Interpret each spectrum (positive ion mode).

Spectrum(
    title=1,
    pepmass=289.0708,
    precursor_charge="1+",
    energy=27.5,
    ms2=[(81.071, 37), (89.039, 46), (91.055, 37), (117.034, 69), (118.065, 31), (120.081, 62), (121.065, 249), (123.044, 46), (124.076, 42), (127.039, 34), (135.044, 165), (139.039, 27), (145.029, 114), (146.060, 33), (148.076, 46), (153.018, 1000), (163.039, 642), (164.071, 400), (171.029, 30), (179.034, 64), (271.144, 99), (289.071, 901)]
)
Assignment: C15H13O6+; most likely C15H12O6 as [M+H]+. No structure assigned.
Peak assignments: m/z 289.071 C15H13O6+ (precursor); m/z 179.034 C9H7O4+ loss of C6H6O2; m/z 163.039 C9H7O3+ loss of C6H6O3; m/z 153.018 C7H5O4+ loss of C8H8O2; m/z 145.029 C9H5O2+ loss of C6H8O4; m/z 135.044 C8H7O2+ loss of C7H6O4; m/z 123.044 C7H7O2+ loss of C8H6O4; m/z 121.065 C8H9O+ loss of C7H4O5; m/z 117.034 C8H5O+ loss of C7H8O5; m/z 89.039 C7H5+
Ranked candidates for C15H12O6 [M+H]+: 2',3,4,4',6'-pentahydroxychalcone, O=C(C=Cc1ccc(O)c(O)c1)c1c(O)cc(O)cc1O: 0.14; Eriodictyol, O=C1CC(c2ccc(O)c(O)c2)Oc2cc(O)cc(O)c21: 0.14; O=C1c2cc(O)cc(O)c2OCC1c1ccc(O)c(O)c1: 0.08; none of these: 0.64

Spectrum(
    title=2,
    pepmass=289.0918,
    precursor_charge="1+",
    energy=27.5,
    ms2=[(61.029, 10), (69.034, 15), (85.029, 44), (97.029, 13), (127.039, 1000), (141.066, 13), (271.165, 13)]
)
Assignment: The ion is C12H17O8+.
Peak assignments: m/z 127.039 C6H7O3+ loss of C6H10O5; m/z 85.029 C4H5O2+

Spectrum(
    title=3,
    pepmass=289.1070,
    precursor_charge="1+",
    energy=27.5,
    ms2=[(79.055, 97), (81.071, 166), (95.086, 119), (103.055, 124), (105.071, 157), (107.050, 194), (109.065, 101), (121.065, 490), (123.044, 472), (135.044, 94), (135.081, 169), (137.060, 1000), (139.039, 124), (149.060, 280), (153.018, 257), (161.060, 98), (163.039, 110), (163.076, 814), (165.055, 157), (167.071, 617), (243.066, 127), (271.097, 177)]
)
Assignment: C16H17O5+; most likely C16H16O5 as [M+H]+. No structure assigned.
Peak assignments: m/z 271.097 C16H15O4+ loss of H2O; m/z 243.066 C14H11O4+ loss of C2H6O; m/z 167.071 C9H11O3+ loss of C7H6O2; m/z 165.055 C9H9O3+ loss of C7H8O2; m/z 163.076 C10H11O2+ loss of C6H6O3; m/z 163.039 C9H7O3+ loss of C7H10O2; m/z 161.060 C10H9O2+ loss of C6H8O3; m/z 153.018 C7H5O4+ loss of C9H12O; m/z 149.060 C9H9O2+ loss of C7H8O3; m/z 139.039 C7H7O3+ loss of C9H10O2; m/z 137.060 C8H9O2+ loss of C8H8O3; m/z 135.081 C9H11O+ loss of C7H6O4; m/z 135.044 C8H7O2+ loss of C8H10O3; m/z 123.044 C7H7O2+ loss of C9H10O3; m/z 121.065 C8H9O+ loss of C8H8O4; m/z 109.065 C7H9O+ loss of C9H8O4; m/z 107.050 C7H7O+ loss of C9H10O4; m/z 105.071 C8H9+ loss of C8H8O5; m/z 103.055 C8H7+ loss of C8H10O5; m/z 95.086 C7H11+ loss of C9H6O5; m/z 81.071 C6H9+; m/z 79.055 C6H7+
Ranked candidates for C16H16O5 [M+H]+: 7,2'-Dihydroxy-4'-methoxyisoflavanol, COc1ccc(C2COc3cc(O)ccc3C2O)c(O)c1: 0.08; 1,11b-Dihydro-11b-hydroxymedicarpin, COc1ccc2c(c1)OC1C2COC2=CC(=O)CCC21O: 0.04; none of these: 0.88

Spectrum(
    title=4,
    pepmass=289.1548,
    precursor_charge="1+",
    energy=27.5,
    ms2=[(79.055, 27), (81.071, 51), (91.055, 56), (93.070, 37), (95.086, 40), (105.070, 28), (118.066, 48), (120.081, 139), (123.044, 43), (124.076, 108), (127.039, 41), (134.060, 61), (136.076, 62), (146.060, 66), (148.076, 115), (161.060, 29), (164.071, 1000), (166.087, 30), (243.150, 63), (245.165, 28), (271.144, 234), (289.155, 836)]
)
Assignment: The ion is C16H21N2O3+.
Peak assignments: m/z 289.155 C16H21N2O3+ (precursor); m/z 271.144 C16H19N2O2+ loss of H2O; m/z 243.150 C15H19N2O+ loss of CH2O2; m/z 164.071 C9H10NO2+ loss of C7H11NO; m/z 148.076 C9H10NO+ loss of C7H11NO2; m/z 146.060 C9H8NO+ loss of C7H13NO2; m/z 136.076 C8H10NO+ loss of C8H11NO2; m/z 134.060 C8H8NO+ loss of C8H13NO2; m/z 127.039 C6H7O3+ loss of C10H14N2; m/z 124.076 C7H10NO+ loss of C9H11NO2; m/z 123.044 C7H7O2+ loss of C9H14N2O; m/z 120.081 C8H10N+ loss of C8H11NO3; m/z 118.066 C8H8N+ loss of C8H13NO3; m/z 95.086 C7H11+ loss of C9H10N2O3; m/z 91.055 C7H7+ loss of C9H14N2O3; m/z 81.071 C6H9+

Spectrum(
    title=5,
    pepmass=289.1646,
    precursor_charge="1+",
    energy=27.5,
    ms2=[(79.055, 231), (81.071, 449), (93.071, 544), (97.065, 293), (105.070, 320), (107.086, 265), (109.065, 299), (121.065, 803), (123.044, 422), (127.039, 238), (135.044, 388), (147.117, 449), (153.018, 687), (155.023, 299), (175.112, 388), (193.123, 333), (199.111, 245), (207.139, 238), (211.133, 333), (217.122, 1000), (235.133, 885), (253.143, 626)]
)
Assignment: C14H25O6+; most likely C14H24O6 as [M+H]+. No structure assigned.
Peak assignments: m/z 253.143 C14H21O4+ loss of 2 H2O; m/z 235.133 C14H19O3+ loss of 3 H2O; m/z 217.122 C14H17O2+ loss of H8O4; m/z 211.133 C12H19O3+ loss of C2H6O3; m/z 207.139 C13H19O2+ loss of CH6O4; m/z 199.111 C14H15O+ loss of H10O5; m/z 193.123 C12H17O2+ loss of C2H8O4; m/z 175.112 C12H15O+ loss of C2H10O5; m/z 153.018 C7H5O4+ loss of C7H20O2; m/z 147.117 C11H15+ loss of C3H10O6; m/z 135.044 C8H7O2+ loss of C6H18O4; m/z 127.039 C6H7O3+ loss of C8H18O3; m/z 123.044 C7H7O2+ loss of C7H18O4; m/z 121.065 C8H9O+ loss of C6H16O5; m/z 109.065 C7H9O+ loss of C7H16O5; m/z 107.086 C8H11+ loss of C6H14O6; m/z 105.070 C8H9+ loss of C6H16O6; m/z 97.065 C6H9O+ loss of C8H16O5; m/z 93.071 C7H9+ loss of C7H16O6; m/z 81.071 C6H9+; m/z 79.055 C6H7+
Ranked candidates for C14H24O6 [M+H]+: 3,10-dihydroxy-4,9-dimethyldodec-6-enedioic acid, CC(CC=CCC(C)C(O)CC(=O)O)C(O)CC(=O)O: 0.30; none of these: 0.70

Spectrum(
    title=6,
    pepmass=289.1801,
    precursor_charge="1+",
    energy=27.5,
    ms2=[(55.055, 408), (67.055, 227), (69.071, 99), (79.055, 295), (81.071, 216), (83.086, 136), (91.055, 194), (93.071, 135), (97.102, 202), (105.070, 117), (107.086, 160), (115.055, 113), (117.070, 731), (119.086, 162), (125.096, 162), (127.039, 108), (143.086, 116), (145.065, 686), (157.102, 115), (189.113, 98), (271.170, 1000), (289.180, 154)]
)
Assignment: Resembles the [M+H-2H2O]+ spectrum of FA 18:2;O3 (m/z 293.2111); the precursor differs by -H4. (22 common, 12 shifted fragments) Ion formula C18H25O3+. The formula is firmer than the structure.
Peak assignments: m/z 289.180 C18H25O3+ (precursor); m/z 271.170 C18H23O2+ loss of H2O; m/z 157.102 C12H13+ loss of C6H12O3; m/z 145.065 C10H9O+ loss of C8H16O2; m/z 143.086 C11H11+ loss of C7H14O3; m/z 125.096 C8H13O+ loss of C10H12O2; m/z 119.086 C9H11+ loss of C9H14O3; m/z 117.070 C9H9+ loss of C9H16O3; m/z 115.055 C9H7+ loss of C9H18O3; m/z 107.086 C8H11+ loss of C10H14O3; m/z 105.070 C8H9+ loss of C10H16O3; m/z 97.102 C7H13+ loss of C11H12O3; m/z 93.071 C7H9+ loss of C11H16O3; m/z 91.055 C7H7+ loss of C11H18O3; m/z 83.086 C6H11+; m/z 81.071 C6H9+; m/z 79.055 C6H7+; m/z 69.071 C5H9+; m/z 67.055 C5H7+; m/z 55.055 C4H7+

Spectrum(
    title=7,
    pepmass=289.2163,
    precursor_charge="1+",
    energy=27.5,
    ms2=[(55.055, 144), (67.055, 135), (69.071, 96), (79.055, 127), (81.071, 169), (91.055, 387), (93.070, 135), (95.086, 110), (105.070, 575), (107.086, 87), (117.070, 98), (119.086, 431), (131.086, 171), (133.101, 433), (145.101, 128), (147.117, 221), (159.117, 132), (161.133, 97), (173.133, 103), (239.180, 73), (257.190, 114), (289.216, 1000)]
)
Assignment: The ion is C19H29O2+.
Peak assignments: m/z 289.216 C19H29O2+ (precursor); m/z 257.190 C18H25O+ loss of CH4O; m/z 239.180 C18H23+ loss of CH6O2; m/z 173.133 C13H17+ loss of C6H12O2; m/z 161.133 C12H17+ loss of C7H12O2; m/z 159.117 C12H15+ loss of C7H14O2; m/z 147.117 C11H15+ loss of C8H14O2; m/z 145.101 C11H13+ loss of C8H16O2; m/z 133.101 C10H13+ loss of C9H16O2; m/z 131.086 C10H11+ loss of C9H18O2; m/z 119.086 C9H11+ loss of C10H18O2; m/z 117.070 C9H9+ loss of C10H20O2; m/z 107.086 C8H11+ loss of C11H18O2; m/z 105.070 C8H9+ loss of C11H20O2; m/z 95.086 C7H11+ loss of C12H18O2; m/z 93.070 C7H9+ loss of C12H20O2; m/z 91.055 C7H7+ loss of C12H22O2; m/z 81.071 C6H9+; m/z 79.055 C6H7+; m/z 69.071 C5H9+; m/z 67.055 C5H7+; m/z 55.055 C4H7+

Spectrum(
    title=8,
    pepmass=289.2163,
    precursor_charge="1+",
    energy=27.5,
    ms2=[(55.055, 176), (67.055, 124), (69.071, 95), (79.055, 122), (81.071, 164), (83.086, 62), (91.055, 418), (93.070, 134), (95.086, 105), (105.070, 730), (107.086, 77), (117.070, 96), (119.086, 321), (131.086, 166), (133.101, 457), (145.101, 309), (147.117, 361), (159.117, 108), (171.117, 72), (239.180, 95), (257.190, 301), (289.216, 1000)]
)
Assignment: The ion is C19H29O2+.
Peak assignments: m/z 289.216 C19H29O2+ (precursor); m/z 257.190 C18H25O+ loss of CH4O; m/z 239.180 C18H23+ loss of CH6O2; m/z 171.117 C13H15+ loss of C6H14O2; m/z 159.117 C12H15+ loss of C7H14O2; m/z 147.117 C11H15+ loss of C8H14O2; m/z 145.101 C11H13+ loss of C8H16O2; m/z 133.101 C10H13+ loss of C9H16O2; m/z 131.086 C10H11+ loss of C9H18O2; m/z 119.086 C9H11+ loss of C10H18O2; m/z 117.070 C9H9+ loss of C10H20O2; m/z 107.086 C8H11+ loss of C11H18O2; m/z 105.070 C8H9+ loss of C11H20O2; m/z 95.086 C7H11+ loss of C12H18O2; m/z 93.070 C7H9+ loss of C12H20O2; m/z 91.055 C7H7+ loss of C12H22O2; m/z 83.086 C6H11+; m/z 81.071 C6H9+; m/z 79.055 C6H7+; m/z 69.071 C5H9+; m/z 67.055 C5H7+; m/z 55.055 C4H7+

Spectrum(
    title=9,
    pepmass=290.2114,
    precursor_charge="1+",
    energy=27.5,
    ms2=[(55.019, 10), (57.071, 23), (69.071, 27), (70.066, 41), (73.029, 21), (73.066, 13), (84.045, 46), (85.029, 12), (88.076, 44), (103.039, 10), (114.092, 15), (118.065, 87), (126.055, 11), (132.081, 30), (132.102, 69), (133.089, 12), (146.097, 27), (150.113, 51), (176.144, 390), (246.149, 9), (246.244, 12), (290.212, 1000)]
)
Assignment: The ion is C18H28NO2+.
Peak assignments: m/z 290.212 C18H28NO2+ (precursor); m/z 176.144 C12H18N+ loss of C6H10O2; m/z 146.097 C10H12N+ loss of C8H16O2; m/z 132.102 C6H14NO2+ loss of C12H14; m/z 132.081 C9H10N+ loss of C9H18O2; m/z 118.065 C8H8N+ loss of C10H20O2; m/z 88.076 C4H10NO+; m/z 84.045 C4H6NO+; m/z 73.029 C3H5O2+; m/z 70.066 C4H8N+; m/z 69.071 C5H9+; m/z 57.071 C4H9+

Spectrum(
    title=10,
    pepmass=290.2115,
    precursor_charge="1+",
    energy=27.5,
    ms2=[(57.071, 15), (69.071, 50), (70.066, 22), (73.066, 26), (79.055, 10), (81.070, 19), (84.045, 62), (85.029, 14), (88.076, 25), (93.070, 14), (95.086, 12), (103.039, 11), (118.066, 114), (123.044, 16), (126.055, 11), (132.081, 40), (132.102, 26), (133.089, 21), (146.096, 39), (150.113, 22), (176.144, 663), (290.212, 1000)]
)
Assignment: The ion is C18H28NO2+.
Peak assignments: m/z 290.212 C18H28NO2+ (precursor); m/z 176.144 C12H18N+ loss of C6H10O2; m/z 146.096 C10H12N+ loss of C8H16O2; m/z 132.081 C9H10N+ loss of C9H18O2; m/z 118.066 C8H8N+ loss of C10H20O2; m/z 84.045 C4H6NO+; m/z 69.071 C5H9+

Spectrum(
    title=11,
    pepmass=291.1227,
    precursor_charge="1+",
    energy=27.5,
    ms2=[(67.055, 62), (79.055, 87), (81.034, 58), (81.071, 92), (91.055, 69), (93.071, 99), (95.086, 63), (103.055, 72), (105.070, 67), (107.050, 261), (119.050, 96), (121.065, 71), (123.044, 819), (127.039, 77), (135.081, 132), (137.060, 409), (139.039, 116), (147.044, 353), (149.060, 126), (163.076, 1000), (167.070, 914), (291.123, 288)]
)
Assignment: C16H19O5+; most likely C16H18O5 as [M+H]+. No structure assigned.
Peak assignments: m/z 291.123 C16H19O5+ (precursor); m/z 167.070 C9H11O3+ loss of C7H8O2; m/z 163.076 C10H11O2+ loss of C6H8O3; m/z 149.060 C9H9O2+ loss of C7H10O3; m/z 147.044 C9H7O2+ loss of C7H12O3; m/z 139.039 C7H7O3+ loss of C9H12O2; m/z 137.060 C8H9O2+ loss of C8H10O3; m/z 135.081 C9H11O+ loss of C7H8O4; m/z 127.039 C6H7O3+ loss of C10H12O2; m/z 123.044 C7H7O2+ loss of C9H12O3; m/z 121.065 C8H9O+ loss of C8H10O4; m/z 119.050 C8H7O+ loss of C8H12O4; m/z 107.050 C7H7O+ loss of C9H12O4; m/z 105.070 C8H9+ loss of C8H10O5; m/z 103.055 C8H7+ loss of C8H12O5; m/z 95.086 C7H11+ loss of C9H8O5; m/z 93.071 C7H9+ loss of C9H10O5; m/z 91.055 C7H7+; m/z 81.071 C6H9+; m/z 81.034 C5H5O+; m/z 79.055 C6H7+; m/z 67.055 C5H7+

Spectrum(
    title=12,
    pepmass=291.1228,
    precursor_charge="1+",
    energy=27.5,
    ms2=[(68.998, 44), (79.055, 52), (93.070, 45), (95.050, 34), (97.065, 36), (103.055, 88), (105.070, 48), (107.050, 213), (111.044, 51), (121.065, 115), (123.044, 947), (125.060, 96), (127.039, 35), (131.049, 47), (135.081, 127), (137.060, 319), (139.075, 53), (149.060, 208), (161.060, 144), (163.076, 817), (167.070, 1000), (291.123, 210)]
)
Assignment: C16H19O5+; most likely C16H18O5 as [M+H]+. No structure assigned.
Peak assignments: m/z 291.123 C16H19O5+ (precursor); m/z 167.070 C9H11O3+ loss of C7H8O2; m/z 163.076 C10H11O2+ loss of C6H8O3; m/z 161.060 C10H9O2+ loss of C6H10O3; m/z 149.060 C9H9O2+ loss of C7H10O3; m/z 139.075 C8H11O2+ loss of C8H8O3; m/z 137.060 C8H9O2+ loss of C8H10O3; m/z 135.081 C9H11O+ loss of C7H8O4; m/z 131.049 C9H7O+ loss of C7H12O4; m/z 125.060 C7H9O2+ loss of C9H10O3; m/z 123.044 C7H7O2+ loss of C9H12O3; m/z 121.065 C8H9O+ loss of C8H10O4; m/z 111.044 C6H7O2+ loss of C10H12O3; m/z 107.050 C7H7O+ loss of C9H12O4; m/z 105.070 C8H9+ loss of C8H10O5; m/z 103.055 C8H7+ loss of C8H12O5; m/z 93.070 C7H9+ loss of C9H10O5; m/z 79.055 C6H7+; m/z 68.998 C3HO2+

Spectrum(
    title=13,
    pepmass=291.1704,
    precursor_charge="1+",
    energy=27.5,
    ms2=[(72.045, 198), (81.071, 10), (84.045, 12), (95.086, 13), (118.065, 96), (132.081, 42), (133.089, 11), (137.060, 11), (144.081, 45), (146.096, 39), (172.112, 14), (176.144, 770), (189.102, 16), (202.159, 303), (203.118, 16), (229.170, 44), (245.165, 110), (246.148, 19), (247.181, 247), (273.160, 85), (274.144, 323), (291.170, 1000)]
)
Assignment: The ion is C16H23N2O3+.
Peak assignments: m/z 291.170 C16H23N2O3+ (precursor); m/z 274.144 C16H20NO3+ loss of NH3; m/z 273.160 C16H21N2O2+ loss of H2O; m/z 247.181 C15H23N2O+ loss of CO2; m/z 245.165 C15H21N2O+ loss of CH2O2; m/z 229.170 C15H21N2+ loss of CH2O3; m/z 202.159 C14H20N+ loss of C2H3NO3; m/z 176.144 C12H18N+ loss of C4H5NO3; m/z 146.096 C10H12N+ loss of C6H11NO3; m/z 144.081 C10H10N+ loss of C6H13NO3; m/z 132.081 C9H10N+ loss of C7H13NO3; m/z 118.065 C8H8N+ loss of C8H15NO3; m/z 72.045 C3H6NO+

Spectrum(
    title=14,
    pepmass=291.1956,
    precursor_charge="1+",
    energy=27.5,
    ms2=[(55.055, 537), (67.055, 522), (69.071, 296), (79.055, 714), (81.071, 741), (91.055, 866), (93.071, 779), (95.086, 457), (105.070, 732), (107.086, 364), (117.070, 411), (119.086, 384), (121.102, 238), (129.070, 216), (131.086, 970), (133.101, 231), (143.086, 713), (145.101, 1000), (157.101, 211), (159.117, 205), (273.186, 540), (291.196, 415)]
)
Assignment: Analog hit: FA 18:2;O3 | [M+H-2H2O]+ | delta -2.0157 | -H2. (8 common, 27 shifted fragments) Ion formula C18H27O3+. The formula is firmer than the structure.
Peak assignments: m/z 291.196 C18H27O3+ (precursor); m/z 273.186 C18H25O2+ loss of H2O; m/z 159.117 C12H15+ loss of C6H12O3; m/z 157.101 C12H13+ loss of C6H14O3; m/z 145.101 C11H13+ loss of C7H14O3; m/z 143.086 C11H11+ loss of C7H16O3; m/z 133.101 C10H13+ loss of C8H14O3; m/z 131.086 C10H11+ loss of C8H16O3; m/z 129.070 C10H9+ loss of C8H18O3; m/z 121.102 C9H13+ loss of C9H14O3; m/z 119.086 C9H11+ loss of C9H16O3; m/z 117.070 C9H9+ loss of C9H18O3; m/z 107.086 C8H11+ loss of C10H16O3; m/z 105.070 C8H9+ loss of C10H18O3; m/z 95.086 C7H11+ loss of C11H16O3; m/z 93.071 C7H9+ loss of C11H18O3; m/z 91.055 C7H7+; m/z 81.071 C6H9+; m/z 79.055 C6H7+; m/z 69.071 C5H9+; m/z 67.055 C5H7+; m/z 55.055 C4H7+

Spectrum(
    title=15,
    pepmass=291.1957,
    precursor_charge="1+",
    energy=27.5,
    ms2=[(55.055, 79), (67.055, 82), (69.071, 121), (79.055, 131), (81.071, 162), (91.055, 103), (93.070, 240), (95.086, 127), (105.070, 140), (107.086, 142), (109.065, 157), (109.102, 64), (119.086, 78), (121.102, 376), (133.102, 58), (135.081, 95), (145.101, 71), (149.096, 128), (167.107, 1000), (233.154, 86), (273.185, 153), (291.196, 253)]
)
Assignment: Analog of FA 18:4;O; mass difference -2.0157, -H2. (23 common, 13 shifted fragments) That gives C18H26O3 ([M+H]+). The scaffold is a hypothesis.
Peak assignments: m/z 291.196 C18H27O3+ (precursor); m/z 273.185 C18H25O2+ loss of H2O; m/z 167.107 C10H15O2+ loss of C8H12O; m/z 149.096 C10H13O+ loss of C8H14O2; m/z 145.101 C11H13+ loss of C7H14O3; m/z 135.081 C9H11O+ loss of C9H16O2; m/z 133.102 C10H13+ loss of C8H14O3; m/z 121.102 C9H13+ loss of C9H14O3; m/z 119.086 C9H11+ loss of C9H16O3; m/z 109.102 C8H13+ loss of C10H14O3; m/z 109.065 C7H9O+ loss of C11H18O2; m/z 107.086 C8H11+ loss of C10H16O3; m/z 105.070 C8H9+ loss of C10H18O3; m/z 95.086 C7H11+ loss of C11H16O3; m/z 93.070 C7H9+ loss of C11H18O3; m/z 91.055 C7H7+; m/z 81.071 C6H9+; m/z 79.055 C6H7+; m/z 69.071 C5H9+; m/z 67.055 C5H7+; m/z 55.055 C4H7+

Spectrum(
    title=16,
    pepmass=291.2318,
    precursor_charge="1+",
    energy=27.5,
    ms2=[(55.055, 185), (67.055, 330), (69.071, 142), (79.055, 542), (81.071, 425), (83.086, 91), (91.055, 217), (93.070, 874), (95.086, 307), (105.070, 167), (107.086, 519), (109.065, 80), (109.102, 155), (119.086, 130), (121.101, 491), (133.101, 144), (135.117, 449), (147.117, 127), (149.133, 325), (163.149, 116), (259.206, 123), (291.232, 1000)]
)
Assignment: The ion is C19H31O2+. Likely class: Fatty Acyls.
Peak assignments: m/z 291.232 C19H31O2+ (precursor); m/z 259.206 C18H27O+ loss of CH4O; m/z 163.149 C12H19+ loss of C7H12O2; m/z 149.133 C11H17+ loss of C8H14O2; m/z 147.117 C11H15+ loss of C8H16O2; m/z 135.117 C10H15+ loss of C9H16O2; m/z 133.101 C10H13+ loss of C9H18O2; m/z 121.101 C9H13+ loss of C10H18O2; m/z 119.086 C9H11+ loss of C10H20O2; m/z 109.102 C8H13+ loss of C11H18O2; m/z 109.065 C7H9O+ loss of C12H22O; m/z 107.086 C8H11+ loss of C11H20O2; m/z 105.070 C8H9+ loss of C11H22O2; m/z 95.086 C7H11+ loss of C12H20O2; m/z 93.070 C7H9+ loss of C12H22O2; m/z 91.055 C7H7+; m/z 83.086 C6H11+; m/z 81.071 C6H9+; m/z 79.055 C6H7+; m/z 69.071 C5H9+; m/z 67.055 C5H7+; m/z 55.055 C4H7+

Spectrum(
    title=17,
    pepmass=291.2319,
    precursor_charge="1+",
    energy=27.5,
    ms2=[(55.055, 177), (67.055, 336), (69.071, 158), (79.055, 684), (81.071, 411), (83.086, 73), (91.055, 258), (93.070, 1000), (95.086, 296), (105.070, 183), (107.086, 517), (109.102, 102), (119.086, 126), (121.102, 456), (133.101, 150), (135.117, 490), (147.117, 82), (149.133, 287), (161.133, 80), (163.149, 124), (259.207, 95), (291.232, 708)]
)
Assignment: The ion is C19H31O2+.
Peak assignments: m/z 291.232 C19H31O2+ (precursor); m/z 259.207 C18H27O+ loss of CH4O; m/z 163.149 C12H19+ loss of C7H12O2; m/z 161.133 C12H17+ loss of C7H14O2; m/z 149.133 C11H17+ loss of C8H14O2; m/z 147.117 C11H15+ loss of C8H16O2; m/z 135.117 C10H15+ loss of C9H16O2; m/z 133.101 C10H13+ loss of C9H18O2; m/z 121.102 C9H13+ loss of C10H18O2; m/z 119.086 C9H11+ loss of C10H20O2; m/z 109.102 C8H13+ loss of C11H18O2; m/z 107.086 C8H11+ loss of C11H20O2; m/z 105.070 C8H9+ loss of C11H22O2; m/z 95.086 C7H11+ loss of C12H20O2; m/z 93.070 C7H9+ loss of C12H22O2; m/z 91.055 C7H7+; m/z 83.086 C6H11+; m/z 81.071 C6H9+; m/z 79.055 C6H7+; m/z 69.071 C5H9+; m/z 67.055 C5H7+; m/z 55.055 C4H7+

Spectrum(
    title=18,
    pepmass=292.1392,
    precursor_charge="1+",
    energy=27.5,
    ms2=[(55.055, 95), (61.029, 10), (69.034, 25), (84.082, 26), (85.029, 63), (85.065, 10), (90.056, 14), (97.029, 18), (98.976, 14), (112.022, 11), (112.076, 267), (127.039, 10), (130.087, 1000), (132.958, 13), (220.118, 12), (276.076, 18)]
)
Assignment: C12H22NO7+; most likely C12H21NO7 as [M+H]+. No structure assigned.
Peak assignments: m/z 130.087 C6H12NO2+ loss of C6H10O5; m/z 112.076 C6H10NO+ loss of C6H12O6; m/z 85.029 C4H5O2+; m/z 55.055 C4H7+

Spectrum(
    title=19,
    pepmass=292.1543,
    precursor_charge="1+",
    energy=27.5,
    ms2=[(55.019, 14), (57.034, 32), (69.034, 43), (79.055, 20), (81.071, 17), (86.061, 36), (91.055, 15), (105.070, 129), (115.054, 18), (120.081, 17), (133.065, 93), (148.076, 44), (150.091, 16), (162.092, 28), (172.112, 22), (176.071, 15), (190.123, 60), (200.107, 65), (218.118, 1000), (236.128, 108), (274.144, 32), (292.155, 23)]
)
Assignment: C16H22NO4+; most likely C16H21NO4 as [M+H]+. No structure assigned.
Peak assignments: m/z 292.155 C16H22NO4+ (precursor); m/z 236.128 C13H18NO3+ loss of C3H4O; m/z 218.118 C13H16NO2+ loss of C3H6O2; m/z 200.107 C13H14NO+ loss of C3H8O3; m/z 190.123 C12H16NO+ loss of C4H6O3; m/z 148.076 C9H10NO+ loss of C7H12O3; m/z 133.065 C9H9O+ loss of C7H13NO3; m/z 105.070 C8H9+ loss of C8H13NO4; m/z 69.034 C4H5O+

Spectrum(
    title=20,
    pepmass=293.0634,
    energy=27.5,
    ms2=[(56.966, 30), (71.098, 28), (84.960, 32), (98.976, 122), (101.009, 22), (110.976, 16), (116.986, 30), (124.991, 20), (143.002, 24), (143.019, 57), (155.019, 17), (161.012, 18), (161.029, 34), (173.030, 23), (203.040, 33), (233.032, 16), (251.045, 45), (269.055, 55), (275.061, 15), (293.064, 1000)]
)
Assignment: No confident match or formula.

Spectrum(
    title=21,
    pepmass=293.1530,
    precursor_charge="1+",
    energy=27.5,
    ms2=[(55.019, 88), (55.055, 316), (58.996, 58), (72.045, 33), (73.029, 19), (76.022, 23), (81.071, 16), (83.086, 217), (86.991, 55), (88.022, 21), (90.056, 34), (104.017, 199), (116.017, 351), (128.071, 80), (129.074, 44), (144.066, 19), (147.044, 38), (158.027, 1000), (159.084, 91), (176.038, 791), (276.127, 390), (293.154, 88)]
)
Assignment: C12H25N2O4S+; most likely C12H21NO4S as [M+NH4]+. No structure assigned.
Peak assignments: m/z 293.154 C12H25N2O4S+ (precursor); m/z 276.127 C12H22NO4S+ loss of NH3; m/z 176.038 C6H10NO3S+ loss of C6H15NO; m/z 159.084 C8H15OS+ loss of C4H10N2O3; m/z 158.027 C6H8NO2S+ loss of C6H17NO2; m/z 129.074 C7H13S+ loss of C5H12N2O4; m/z 128.071 C6H10NO2+ loss of C6H15NO2S; m/z 116.017 C4H6NOS+ loss of C8H19NO3; m/z 104.017 C3H6NOS+ loss of C9H19NO3; m/z 86.991 C3H3OS+; m/z 83.086 C6H11+; m/z 58.996 C2H3S+; m/z 55.055 C4H7+; m/z 55.019 C3H3O+

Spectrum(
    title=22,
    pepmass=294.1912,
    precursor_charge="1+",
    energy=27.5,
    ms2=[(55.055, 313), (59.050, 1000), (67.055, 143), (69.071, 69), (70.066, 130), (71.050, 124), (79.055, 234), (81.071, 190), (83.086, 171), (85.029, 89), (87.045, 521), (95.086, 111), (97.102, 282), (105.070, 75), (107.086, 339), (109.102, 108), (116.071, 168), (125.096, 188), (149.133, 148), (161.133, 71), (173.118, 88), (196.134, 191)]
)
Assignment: C13H28NO6+; most likely C13H24O6 as [M+NH4]+. No structure assigned.
Peak assignments: m/z 196.134 C11H18NO2+ loss of C2H10O4; m/z 173.118 C9H17O3+ loss of C4H11NO3; m/z 161.133 C12H17+ loss of CH11NO6; m/z 149.133 C11H17+ loss of C2H11NO6; m/z 125.096 C8H13O+ loss of C5H15NO5; m/z 109.102 C8H13+ loss of C5H15NO6; m/z 107.086 C8H11+ loss of C5H17NO6; m/z 105.070 C8H9+ loss of C5H19NO6; m/z 97.102 C7H13+ loss of C6H15NO6; m/z 95.086 C7H11+ loss of C6H17NO6; m/z 87.045 C4H7O2+; m/z 85.029 C4H5O2+; m/z 83.086 C6H11+; m/z 81.071 C6H9+; m/z 79.055 C6H7+; m/z 71.050 C4H7O+; m/z 69.071 C5H9+; m/z 67.055 C5H7+; m/z 59.050 C3H7O+; m/z 55.055 C4H7+

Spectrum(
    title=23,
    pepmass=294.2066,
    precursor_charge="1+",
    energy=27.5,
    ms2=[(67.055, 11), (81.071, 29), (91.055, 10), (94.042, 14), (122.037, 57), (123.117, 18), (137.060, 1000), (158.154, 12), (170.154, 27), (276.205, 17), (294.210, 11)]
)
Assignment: The ion is C17H28NO3+. Likely class: Phenols.
Peak assignments: m/z 294.210 C17H28NO3+ (precursor); m/z 137.060 C8H9O2+ loss of C9H19NO

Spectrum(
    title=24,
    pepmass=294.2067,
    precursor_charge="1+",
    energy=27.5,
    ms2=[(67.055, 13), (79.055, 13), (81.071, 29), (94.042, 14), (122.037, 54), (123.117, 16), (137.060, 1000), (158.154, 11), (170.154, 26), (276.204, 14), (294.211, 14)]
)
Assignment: The ion is C17H28NO3+.
Peak assignments: m/z 137.060 C8H9O2+ loss of C9H19NO

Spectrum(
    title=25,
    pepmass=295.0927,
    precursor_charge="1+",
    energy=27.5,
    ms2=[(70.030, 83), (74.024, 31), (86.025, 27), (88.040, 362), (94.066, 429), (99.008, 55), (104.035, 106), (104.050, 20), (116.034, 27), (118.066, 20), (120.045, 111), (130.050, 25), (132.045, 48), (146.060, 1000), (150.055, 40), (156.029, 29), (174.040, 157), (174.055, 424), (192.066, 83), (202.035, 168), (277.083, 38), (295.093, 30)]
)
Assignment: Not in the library, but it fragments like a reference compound (CC(=O)NC(CC(=O)c1ccccc1N)C(=O)O) offset by +43.9898 = +CO2. (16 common, 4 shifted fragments) Likely C13H14N2O6, observed as [M+H]+. Probably a carboxyl group added; the site is not known. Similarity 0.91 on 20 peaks.
Peak assignments: m/z 295.093 C13H15N2O6+ (precursor); m/z 277.083 C13H13N2O5+ loss of H2O; m/z 202.035 C7H8NO6+ loss of C6H7N; m/z 192.066 C10H10NO3+ loss of C3H5NO3; m/z 174.055 C10H8NO2+ loss of C3H7NO4; m/z 174.040 C6H8NO5+ loss of C7H7NO; m/z 150.055 C8H8NO2+ loss of C5H7NO4; m/z 146.060 C9H8NO+ loss of C4H7NO5; m/z 132.045 C8H6NO+ loss of C5H9NO5; m/z 130.050 C5H8NO3+ loss of C8H7NO3; m/z 120.045 C7H6NO+ loss of C6H9NO5; m/z 116.034 C4H6NO3+ loss of C9H9NO3; m/z 104.050 C7H6N+ loss of C6H9NO6; m/z 104.035 C3H6NO3+ loss of C10H9NO3; m/z 99.008 C4H3O3+ loss of C9H12N2O3; m/z 94.066 C6H8N+; m/z 88.040 C3H6NO2+; m/z 74.024 C2H4NO2+; m/z 70.030 C3H4NO+

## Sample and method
Species named by the depositors: Robinia pseudoacacia
Instrument: Q Exactive
Dataset: Reference metabolome of Robinia pseudoacacia, several tissues, redundant spectra removed
